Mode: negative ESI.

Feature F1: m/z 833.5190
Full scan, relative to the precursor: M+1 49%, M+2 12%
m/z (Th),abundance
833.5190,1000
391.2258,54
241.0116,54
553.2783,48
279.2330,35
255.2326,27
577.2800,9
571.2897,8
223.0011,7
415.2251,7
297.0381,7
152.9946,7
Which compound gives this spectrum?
Lipid: PI 16:0_18:2 (C43H79O13P, [M-H]-). RT = 750 s Collision energy 21.5.
Peaks: 223.0011 C6H8O7P-; 241.0116 C6H10O8P-; 255.2326 C16H31O2-; 279.2330 C18H31O2-; 297.0381 C9H14O9P-; 391.2258 C19H36O6P-; 415.2251 C21H36O6P-; 553.2783 C25H46O11P-; 571.2897 C25H48O12P-; 833.5190 precursor

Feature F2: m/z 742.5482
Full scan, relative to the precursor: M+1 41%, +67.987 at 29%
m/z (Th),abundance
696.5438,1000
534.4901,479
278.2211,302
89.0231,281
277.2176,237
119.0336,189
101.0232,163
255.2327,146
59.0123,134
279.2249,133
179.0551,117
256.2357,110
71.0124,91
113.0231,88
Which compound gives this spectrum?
Ion formula C41H76NO10-; adduct and structure open. Confidence 0.98. RT = 751 s Collision energy 21.5.
Peaks: 179.0551 C6H11O6-; 255.2327 C16H31O2-; 277.2176 C18H29O2-; 534.4901 C34H64NO3-; 696.5438 C40H74NO8- loss of CH2O2

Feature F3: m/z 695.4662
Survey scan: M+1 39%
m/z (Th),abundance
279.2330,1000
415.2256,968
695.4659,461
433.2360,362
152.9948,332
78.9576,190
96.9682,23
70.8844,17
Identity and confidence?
Fragments are those of a phosphatidic acid. Mass fits PA 18:2_18:2, C39H69O8P, as [M-H]-. RT = 753 s Collision energy 21.5.
Peaks: 279.2330 C18H31O2-; 415.2256 C21H36O6P-; 433.2360 C21H38O7P-; 695.4659 precursor

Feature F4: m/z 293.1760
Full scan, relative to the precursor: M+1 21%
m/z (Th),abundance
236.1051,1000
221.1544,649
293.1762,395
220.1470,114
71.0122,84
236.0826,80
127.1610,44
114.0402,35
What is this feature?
Likely formula C17H26O4 ([M-H]-, ion C17H25O4-). Confidence 0.99. RT = 753 s Collision energy 21.5.
Ranked candidates for C17H26O4 [M-H]-: CC(C)(C)C1=CC(O)(CCC(=O)O)C=C(C(C)(C)C)C1=O 0.37; CCOC(=O)C1=CC(O)(C(C)(C)C)C(=O)C(C(C)(C)C)=C1 0.04; (3,5-ditert-butyl-4-hydroxyphenyl) 3-hydroxypropanoate, CC(C)(C)c1cc(OC(=O)CCO)cc(C(C)(C)C)c1O 0.04; not listed 0.55
Peaks: 220.1470 C14H20O2-•; 221.1544 C14H21O2- loss of C3H4O2; 236.1051 C13H16O4-•; 293.1762 precursor

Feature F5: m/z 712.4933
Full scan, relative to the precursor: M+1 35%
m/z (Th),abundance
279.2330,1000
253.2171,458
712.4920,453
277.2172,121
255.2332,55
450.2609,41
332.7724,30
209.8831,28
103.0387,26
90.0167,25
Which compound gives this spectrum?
Likely formula C39H72NO8P ([M-H]-, ion C39H71NO8P-). Confidence 0.98. RT = 753 s Collision energy 21.5.
Peaks: 253.2171 C16H29O2-; 255.2332 C16H31O2-; 277.2172 C18H29O2-; 279.2330 C18H31O2-; 712.4920 precursor

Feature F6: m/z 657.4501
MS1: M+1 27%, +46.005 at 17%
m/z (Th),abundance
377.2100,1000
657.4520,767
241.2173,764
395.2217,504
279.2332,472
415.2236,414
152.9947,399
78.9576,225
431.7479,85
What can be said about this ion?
Head-group and chain ions give phosphatidic acid: PA 15:0_18:2, C36H67O8P, [M-H]-. RT = 753 s Collision energy 21.5.
Peaks: 241.2173 C15H29O2-; 279.2332 C18H31O2-; 377.2100 C18H34O6P-; 657.4520 precursor

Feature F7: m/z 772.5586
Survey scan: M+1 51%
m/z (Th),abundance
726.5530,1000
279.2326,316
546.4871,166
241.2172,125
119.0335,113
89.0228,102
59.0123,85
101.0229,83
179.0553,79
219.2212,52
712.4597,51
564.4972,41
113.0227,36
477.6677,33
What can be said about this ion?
Ion formula C42H78NO11-; adduct and structure open. Confidence 0.98. RT = 754 s Collision energy 21.5.
Peaks: 179.0553 C6H11O6-; 241.2172 C15H29O2-; 279.2326 C18H31O2-; 726.5530 C41H76NO9- loss of CH2O2

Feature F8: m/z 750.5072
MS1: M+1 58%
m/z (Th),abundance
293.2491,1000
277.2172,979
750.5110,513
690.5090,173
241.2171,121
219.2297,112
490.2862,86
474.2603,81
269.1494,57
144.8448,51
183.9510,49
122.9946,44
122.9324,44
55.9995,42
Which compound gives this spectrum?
Likely formula C42H74NO8P ([M-H]-, ion C42H73NO8P-). Confidence 0.98. RT = 754 s Collision energy 21.5.
Peaks: 241.2171 C15H29O2-; 277.2172 C18H29O2-; 293.2491 C19H33O2-; 750.5110 precursor

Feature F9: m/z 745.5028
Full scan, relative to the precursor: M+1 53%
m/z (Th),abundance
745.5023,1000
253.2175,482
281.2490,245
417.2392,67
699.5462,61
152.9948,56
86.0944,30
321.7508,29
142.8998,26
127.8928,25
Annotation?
Level 3: PG 16:1_18:1 | C40H75O10P | [M-H]-. RT = 758 s Collision energy 21.5.
Peaks: 253.2175 C16H29O2-; 281.2490 C18H33O2-; 745.5023 precursor

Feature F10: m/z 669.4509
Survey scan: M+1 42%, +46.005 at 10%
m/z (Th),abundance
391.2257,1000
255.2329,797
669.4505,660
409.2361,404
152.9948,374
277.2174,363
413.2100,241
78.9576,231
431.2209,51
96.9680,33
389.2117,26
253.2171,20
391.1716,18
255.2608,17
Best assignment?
Lipid: PA 16:0_18:3 (C37H67O8P, [M-H]-). RT = 759 s Collision energy 21.5.
Peaks: 255.2329 C16H31O2-; 277.2174 C18H29O2-; 391.2257 C19H36O6P-; 409.2361 C19H38O7P-; 413.2100 C21H34O6P-; 431.2209 C21H36O7P-; 669.4505 precursor

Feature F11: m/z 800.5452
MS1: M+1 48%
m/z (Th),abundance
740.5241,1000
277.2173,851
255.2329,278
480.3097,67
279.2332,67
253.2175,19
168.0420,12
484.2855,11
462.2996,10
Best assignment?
phosphatidylcholine; PC 16:0_18:3; C42H78NO8P; [M+HCOO]-. RT = 764 s Collision energy 21.5.
Peaks: 255.2329 C16H31O2-; 277.2173 C18H29O2-; 279.2332 C18H31O2-; 480.3097 C23H47NO7P-; 740.5241 C41H75NO8P- loss of C2H4O2

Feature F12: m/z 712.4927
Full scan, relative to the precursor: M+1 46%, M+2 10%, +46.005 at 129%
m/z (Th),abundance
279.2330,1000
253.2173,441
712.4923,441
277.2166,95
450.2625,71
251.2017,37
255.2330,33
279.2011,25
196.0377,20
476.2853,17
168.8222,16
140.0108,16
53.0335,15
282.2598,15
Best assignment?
Head-group and chain ions give phosphatidylethanolamine: PE 16:1_18:2, C39H72NO8P, [M-H]-. RT = 765 s Collision energy 21.5.
Peaks: 253.2173 C16H29O2-; 277.2166 C18H29O2-; 279.2330 C18H31O2-; 450.2625 C21H41NO7P-; 712.4923 precursor

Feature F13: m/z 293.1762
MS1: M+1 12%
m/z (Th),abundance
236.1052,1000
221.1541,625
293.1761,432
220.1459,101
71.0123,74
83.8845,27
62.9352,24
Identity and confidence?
Likely formula C17H26O4 ([M-H]-, ion C17H25O4-). Confidence 0.99. RT = 765 s Collision energy 21.5.
Ranked candidates for C17H26O4 [M-H]-: CC(C)(C)C1=CC(O)(CCC(=O)O)C=C(C(C)(C)C)C1=O 0.37; CCOC(=O)C1=CC(O)(C(C)(C)C)C(=O)C(C(C)(C)C)=C1 0.04; (3,5-ditert-butyl-4-hydroxyphenyl) 3-hydroxypropanoate, CC(C)(C)c1cc(OC(=O)CCO)cc(C(C)(C)C)c1O 0.04; not listed 0.55
Peaks: 220.1459 C14H20O2-•; 221.1541 C14H21O2- loss of C3H4O2; 236.1052 C13H16O4-•; 293.1761 precursor

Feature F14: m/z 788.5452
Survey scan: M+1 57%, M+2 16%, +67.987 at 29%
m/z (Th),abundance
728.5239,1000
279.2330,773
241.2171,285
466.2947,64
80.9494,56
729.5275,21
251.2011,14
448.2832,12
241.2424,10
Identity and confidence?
Head-group and chain ions give phosphatidylcholine: PC 15:0_18:2, C41H78NO8P, [M+HCOO]-. Double-bond positions are not determined. RT = 766 s Collision energy 21.5.
Peaks: 241.2171 C15H29O2-; 279.2330 C18H31O2-; 466.2947 C22H45NO7P-; 728.5239 C40H75NO8P- loss of C2H4O2

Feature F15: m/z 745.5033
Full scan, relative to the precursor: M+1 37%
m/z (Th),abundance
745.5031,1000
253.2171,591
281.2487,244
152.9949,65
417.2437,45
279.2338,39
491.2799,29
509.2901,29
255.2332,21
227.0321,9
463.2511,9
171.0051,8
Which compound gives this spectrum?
phosphatidylglycerol (or its isomer BMP); PG 16:1_18:1; C40H75O10P; [M-H]-. Chain lengths come from the fragments; sn-positions and double-bond positions are open. RT = 770 s Collision energy 21.5.
Peaks: 152.9949 C3H6O5P-; 253.2171 C16H29O2-; 279.2338 C18H31O2-; 281.2487 C18H33O2-; 745.5031 precursor

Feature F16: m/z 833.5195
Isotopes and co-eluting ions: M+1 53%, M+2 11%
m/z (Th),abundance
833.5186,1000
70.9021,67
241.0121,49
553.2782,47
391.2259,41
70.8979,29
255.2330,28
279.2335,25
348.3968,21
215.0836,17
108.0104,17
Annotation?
Head-group and chain ions give phosphatidylinositol: PI 16:0_18:2, C43H79O13P, [M-H]-. RT = 772 s Collision energy 21.5.
Peaks: 215.0836 C10H16O3P-; 241.0121 C6H10O8P-; 255.2330 C16H31O2-; 279.2335 C18H31O2-; 391.2259 C19H36O6P-; 553.2782 C25H46O11P-; 833.5186 precursor

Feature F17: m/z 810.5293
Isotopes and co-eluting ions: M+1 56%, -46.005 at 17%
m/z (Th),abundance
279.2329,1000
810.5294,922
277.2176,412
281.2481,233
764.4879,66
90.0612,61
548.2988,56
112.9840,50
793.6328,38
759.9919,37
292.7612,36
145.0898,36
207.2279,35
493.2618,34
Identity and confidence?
Ion formula C44H77NO10P-; adduct and structure open. Confidence 0.93. RT = 774 s Collision energy 21.5.
Peaks: 277.2176 C18H29O2-; 279.2329 C18H31O2-; 281.2481 C18H33O2-; 548.2988 C26H47NO9P-; 764.4879 C42H71NO9P- loss of C2H6O; 810.5294 precursor

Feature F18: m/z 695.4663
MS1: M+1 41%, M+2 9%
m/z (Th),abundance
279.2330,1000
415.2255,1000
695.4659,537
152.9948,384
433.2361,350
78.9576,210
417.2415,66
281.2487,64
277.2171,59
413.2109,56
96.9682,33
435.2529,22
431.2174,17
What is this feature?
phosphatidic acid; PA 18:2_18:2; C39H69O8P; [M-H]-. Chain lengths come from the fragments; sn-positions and double-bond positions are open. RT = 775 s Collision energy 21.5.
Peaks: 277.2171 C18H29O2-; 279.2330 C18H31O2-; 281.2487 C18H33O2-; 413.2109 C21H34O6P-; 415.2255 C21H36O6P-; 417.2415 C21H38O6P-; 433.2361 C21H38O7P-; 695.4659 precursor

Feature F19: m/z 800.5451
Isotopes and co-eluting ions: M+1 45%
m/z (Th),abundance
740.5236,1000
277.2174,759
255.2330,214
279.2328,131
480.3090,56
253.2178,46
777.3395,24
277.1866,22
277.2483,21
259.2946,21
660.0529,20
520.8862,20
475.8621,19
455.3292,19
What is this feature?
Fragments are those of a phosphatidylcholine. Mass fits PC 16:0_18:3, C42H78NO8P, as [M+HCOO]-. RT = 775 s Collision energy 21.5.
Peaks: 253.2178 C16H29O2-; 255.2330 C16H31O2-; 277.2174 C18H29O2-; 279.2328 C18H31O2-; 480.3090 C23H47NO7P-; 740.5236 C41H75NO8P- loss of C2H4O2

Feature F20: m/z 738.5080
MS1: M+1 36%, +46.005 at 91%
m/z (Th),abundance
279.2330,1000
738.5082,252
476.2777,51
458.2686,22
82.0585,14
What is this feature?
[M-H]- of PE 36:4, C41H74NO8P. Confidence 0.97. RT = 776 s Collision energy 21.5.
Peaks: 279.2330 C18H31O2-; 476.2777 C23H43NO7P-; 738.5082 precursor

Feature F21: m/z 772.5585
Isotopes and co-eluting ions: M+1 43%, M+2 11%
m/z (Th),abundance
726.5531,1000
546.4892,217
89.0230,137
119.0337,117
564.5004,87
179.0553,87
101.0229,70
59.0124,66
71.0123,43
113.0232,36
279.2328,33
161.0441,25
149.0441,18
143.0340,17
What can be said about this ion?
Ion formula C42H78NO11-; adduct and structure open. Likely class: Sphingolipids. Confidence 0.98. RT = 777 s Collision energy 21.5.
Peaks: 179.0553 C6H11O6-; 546.4892 C35H64NO3-; 564.5004 C35H66NO4-; 726.5531 C41H76NO9- loss of CH2O2

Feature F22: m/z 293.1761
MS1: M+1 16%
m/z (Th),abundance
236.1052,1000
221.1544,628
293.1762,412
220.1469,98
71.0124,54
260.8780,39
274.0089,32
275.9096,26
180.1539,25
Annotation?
Ion formula C17H25O4-; adduct and structure open. Confidence 1.00. RT = 777 s Collision energy 21.5.
Peaks: 221.1544 C14H21O2- loss of C3H4O2; 236.1052 C13H16O4-•; 293.1762 precursor

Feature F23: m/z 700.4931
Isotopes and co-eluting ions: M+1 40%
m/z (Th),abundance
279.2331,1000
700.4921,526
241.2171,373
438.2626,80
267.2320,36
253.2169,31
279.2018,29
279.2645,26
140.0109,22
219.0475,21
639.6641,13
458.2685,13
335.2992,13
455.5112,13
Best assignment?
phosphatidylethanolamine; PE 15:0_18:2; C38H72NO8P; [M-H]-. RT = 777 s Collision energy 21.5.
Peaks: 241.2171 C15H29O2-; 279.2331 C18H31O2-; 438.2626 C20H41NO7P-; 700.4921 precursor

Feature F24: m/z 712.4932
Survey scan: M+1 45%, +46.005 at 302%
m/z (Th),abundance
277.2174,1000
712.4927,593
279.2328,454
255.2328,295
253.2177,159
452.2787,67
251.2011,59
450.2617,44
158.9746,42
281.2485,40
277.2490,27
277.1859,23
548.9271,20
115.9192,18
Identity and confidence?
Likely formula C39H72NO8P ([M-H]-, ion C39H71NO8P-). Confidence 0.99. RT = 777 s Collision energy 21.5.
Peaks: 251.2011 C16H27O2-; 253.2177 C16H29O2-; 255.2328 C16H31O2-; 277.2174 C18H29O2-; 279.2328 C18H31O2-; 450.2617 C21H41NO7P-; 452.2787 C21H43NO7P-; 712.4927 precursor

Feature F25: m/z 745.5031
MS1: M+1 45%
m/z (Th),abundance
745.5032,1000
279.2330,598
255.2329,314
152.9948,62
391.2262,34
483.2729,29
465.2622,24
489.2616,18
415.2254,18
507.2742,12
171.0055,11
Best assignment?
Head-group and chain ions give phosphatidylglycerol (or its isomer BMP): PG 16:0_18:2, C40H75O10P, [M-H]-. RT = 781 s Collision energy 21.5.
Peaks: 255.2329 C16H31O2-; 279.2330 C18H31O2-; 391.2262 C19H36O6P-; 465.2622 C22H42O8P-; 483.2729 C22H44O9P-; 745.5032 precursor

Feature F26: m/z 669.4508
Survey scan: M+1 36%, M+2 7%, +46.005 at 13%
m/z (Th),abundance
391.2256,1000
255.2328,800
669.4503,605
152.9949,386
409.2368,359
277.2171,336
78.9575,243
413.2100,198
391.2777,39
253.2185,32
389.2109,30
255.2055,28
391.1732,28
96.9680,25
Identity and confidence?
phosphatidic acid; PA 16:0_18:3; C37H67O8P; [M-H]-. RT = 782 s Collision energy 21.5.
Peaks: 152.9949 C3H6O5P-; 255.2328 C16H31O2-; 277.2171 C18H29O2-; 391.2256 C19H36O6P-; 409.2368 C19H38O7P-; 413.2100 C21H34O6P-; 669.4503 precursor

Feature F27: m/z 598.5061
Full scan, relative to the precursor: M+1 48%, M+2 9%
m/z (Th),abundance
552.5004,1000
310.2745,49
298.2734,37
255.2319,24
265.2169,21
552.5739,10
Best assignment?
Ion formula C35H68NO6-; adduct and structure open. Likely class: Sphingolipids. Confidence 1.00. RT = 785 s Collision energy 21.5.
Peaks: 310.2745 C19H36NO2-; 552.5004 C34H66NO4- loss of CH2O2

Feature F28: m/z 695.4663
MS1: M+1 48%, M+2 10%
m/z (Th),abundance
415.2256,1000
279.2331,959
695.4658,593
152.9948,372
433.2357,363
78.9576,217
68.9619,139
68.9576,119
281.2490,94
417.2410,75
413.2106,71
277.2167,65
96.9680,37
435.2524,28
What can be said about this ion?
[M-H]- of PA 18:2_18:2, C39H69O8P (rule-based lipid annotation). Double-bond positions are not determined. RT = 785 s Collision energy 21.5.
Peaks: 277.2167 C18H29O2-; 279.2331 C18H31O2-; 281.2490 C18H33O2-; 413.2106 C21H34O6P-; 415.2256 C21H36O6P-; 417.2410 C21H38O6P-; 433.2357 C21H38O7P-; 695.4658 precursor

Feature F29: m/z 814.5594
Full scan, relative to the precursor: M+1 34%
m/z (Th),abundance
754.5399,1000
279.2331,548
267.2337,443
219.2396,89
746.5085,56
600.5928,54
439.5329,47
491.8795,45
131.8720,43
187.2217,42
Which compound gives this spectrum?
PC 17:1_18:2, C43H80NO8P, [M+HCOO]-; phosphatidylcholine by its class-specific fragments. RT = 788 s Collision energy 21.5.
Peaks: 267.2337 C17H31O2-; 279.2331 C18H31O2-; 754.5399 C42H77NO8P- loss of C2H4O2

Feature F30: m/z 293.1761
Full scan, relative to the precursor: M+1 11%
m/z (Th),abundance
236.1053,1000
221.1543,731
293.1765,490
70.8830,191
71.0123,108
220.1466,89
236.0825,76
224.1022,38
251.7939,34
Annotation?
Likely formula C17H26O4 ([M-H]-, ion C17H25O4-). Confidence 0.98. RT = 789 s Collision energy 21.5.
Ranked candidates for C17H26O4 [M-H]-: CC(C)(C)C1=CC(O)(CCC(=O)O)C=C(C(C)(C)C)C1=O 0.36; CCOC(=O)C1=CC(O)(C(C)(C)C)C(=O)C(C(C)(C)C)=C1 0.04; (3,5-ditert-butyl-4-hydroxyphenyl) 3-hydroxypropanoate, CC(C)(C)c1cc(OC(=O)CCO)cc(C(C)(C)C)c1O 0.04; not listed 0.56
Peaks: 221.1543 C14H21O2- loss of C3H4O2; 236.1053 C13H16O4-•; 293.1765 precursor

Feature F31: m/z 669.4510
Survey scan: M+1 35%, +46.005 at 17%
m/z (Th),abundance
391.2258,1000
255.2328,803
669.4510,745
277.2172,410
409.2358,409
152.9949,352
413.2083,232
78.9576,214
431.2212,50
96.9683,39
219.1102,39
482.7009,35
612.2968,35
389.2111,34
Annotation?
Fragments are those of a phosphatidic acid. Mass fits PA 16:0_18:3, C37H67O8P, as [M-H]-. RT = 793 s Collision energy 21.5.
Peaks: 152.9949 C3H6O5P-; 255.2328 C16H31O2-; 277.2172 C18H29O2-; 391.2258 C19H36O6P-; 409.2358 C19H38O7P-; 431.2212 C21H36O7P-; 669.4510 precursor

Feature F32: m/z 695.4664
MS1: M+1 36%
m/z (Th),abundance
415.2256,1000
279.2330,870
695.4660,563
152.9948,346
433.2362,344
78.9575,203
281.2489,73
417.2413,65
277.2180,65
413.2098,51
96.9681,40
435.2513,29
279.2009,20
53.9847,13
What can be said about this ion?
Fragments are those of a phosphatidic acid. Mass fits PA 18:2_18:2, C39H69O8P, as [M-H]-. RT = 796 s Collision energy 21.5.
Peaks: 152.9948 C3H6O5P-; 277.2180 C18H29O2-; 279.2330 C18H31O2-; 281.2489 C18H33O2-; 413.2098 C21H34O6P-; 415.2256 C21H36O6P-; 417.2413 C21H38O6P-; 433.2362 C21H38O7P-; 695.4660 precursor

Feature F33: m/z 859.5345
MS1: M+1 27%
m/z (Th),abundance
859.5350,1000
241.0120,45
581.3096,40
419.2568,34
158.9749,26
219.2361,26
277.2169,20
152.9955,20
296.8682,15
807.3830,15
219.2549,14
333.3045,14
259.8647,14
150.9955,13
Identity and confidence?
[M-H]- of PI 36:3, C45H81O13P. Confidence 1.00. RT = 797 s Collision energy 21.5.
Peaks: 152.9955 C3H6O5P-; 241.0120 C6H10O8P-; 277.2169 C18H29O2-; 419.2568 C21H40O6P-; 581.3096 C27H50O11P-; 859.5350 precursor

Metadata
Source: Solanum lycopersicum
Acquired on: Thermo Q Exactive Plus Orbitrap
Study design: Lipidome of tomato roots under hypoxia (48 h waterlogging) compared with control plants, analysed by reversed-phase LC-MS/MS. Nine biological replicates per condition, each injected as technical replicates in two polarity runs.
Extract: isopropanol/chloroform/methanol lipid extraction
Material: roots
Method: C30 reversed phase, negative mode
Strain: Moneymaker
Treatment: hypoxia (48 h waterlogging)
Project: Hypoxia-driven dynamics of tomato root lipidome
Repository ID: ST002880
